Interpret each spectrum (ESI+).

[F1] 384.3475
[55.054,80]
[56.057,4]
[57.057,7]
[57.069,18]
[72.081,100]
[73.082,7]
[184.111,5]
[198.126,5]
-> Likely formula C23H45NO3 ([M+H]+, ion C23H46NO3+). Elutes at 2.9 min.
Peak formulas, by exact mass: 55.054 = C4H7+; 57.069 = C4H9+; 72.081 = C4H10N+

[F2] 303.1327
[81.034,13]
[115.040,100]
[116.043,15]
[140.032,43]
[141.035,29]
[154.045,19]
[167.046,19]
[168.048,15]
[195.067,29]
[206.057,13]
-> No confident match or formula. Elutes at 0.9 min.

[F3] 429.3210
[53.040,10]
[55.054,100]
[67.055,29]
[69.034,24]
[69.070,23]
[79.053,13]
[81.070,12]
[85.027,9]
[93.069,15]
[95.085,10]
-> Likely formula C24H44O6 ([M+H]+, ion C24H45O6+). Class: Fatty Acyls. Elutes at 2.4 min.
Peak formulas, by exact mass: 53.040 = C4H5+; 55.054 = C4H7+; 67.055 = C5H7+; 69.034 = C4H5O+; 69.070 = C5H9+; 79.053 = C6H7+; 81.070 = C6H9+; 85.027 = C4H5O2+; 93.069 = C7H9+; 95.085 = C7H11+
Structure candidates for C24H44O6 [M+H]+, most likely first: Sorbitan monooleate, CCCCCCCCC=CCCCCCCCC(=O)OCC(O)C1OCC(O)C1O: 0.40; CCCCCCCCC=CCCCCCCCC(=O)OC(CO)C1OCC(O)C1O: 0.10; none of these: 0.50

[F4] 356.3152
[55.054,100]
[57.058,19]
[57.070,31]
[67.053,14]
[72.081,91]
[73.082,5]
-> Likely formula C21H41NO3 ([M+H]+, ion C21H42NO3+). Class: Carboxylic acids and derivatives. Elutes at 2.7 min.
Peak formulas, by exact mass: 55.054 = C4H7+; 57.070 = C4H9+; 67.053 = C5H7+; 72.081 = C4H10N+

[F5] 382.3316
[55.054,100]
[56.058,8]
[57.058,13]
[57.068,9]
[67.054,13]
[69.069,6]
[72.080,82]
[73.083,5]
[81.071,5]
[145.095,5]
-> Likely formula C23H43NO3 ([M+H]+, ion C23H44NO3+). Elutes at 2.8 min.
Peak formulas, by exact mass: 55.054 = C4H7+; 57.068 = C4H9+; 67.054 = C5H7+; 69.069 = C5H9+; 72.080 = C4H10N+; 81.071 = C6H9+

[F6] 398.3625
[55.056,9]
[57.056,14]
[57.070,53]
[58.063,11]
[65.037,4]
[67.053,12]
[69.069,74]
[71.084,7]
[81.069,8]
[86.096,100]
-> Likely formula C24H47NO3 ([M+H]+, ion C24H48NO3+). Class: Carboxylic acids and derivatives. Elutes at 2.9 min.
Peak formulas, by exact mass: 55.056 = C4H7+; 57.070 = C4H9+; 65.037 = C5H5+; 67.053 = C5H7+; 69.069 = C5H9+; 71.084 = C5H11+; 81.069 = C6H9+; 86.096 = C5H12N+
Structure candidates for C24H47NO3 [M+H]+, most likely first: 3-methyl-2-(octadecanoylamino)pentanoic acid, CCCCCCCCCCCCCCCCCC(=O)NC(C(=O)O)C(C)CC: 0.23; none of these: 0.77

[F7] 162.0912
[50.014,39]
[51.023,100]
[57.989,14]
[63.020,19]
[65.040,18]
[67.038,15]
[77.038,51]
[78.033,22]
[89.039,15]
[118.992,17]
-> Likely formula C10H11NO ([M+H]+, ion C10H12NO+). Elutes at 1.6 min.
Peak formulas, by exact mass: 51.023 = C4H3+ (C6H9NO lost); 65.040 = C5H5+ (C5H7NO lost); 77.038 = C6H5+ (C4H7NO lost); 78.033 = C5H4N+ (C5H8O lost); 89.039 = C7H5+ (C3H7NO lost)

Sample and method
Organism or sample type: Antarctic bacteria
Mass spectrometer: Agilent QTOF
Medium: IMA
Data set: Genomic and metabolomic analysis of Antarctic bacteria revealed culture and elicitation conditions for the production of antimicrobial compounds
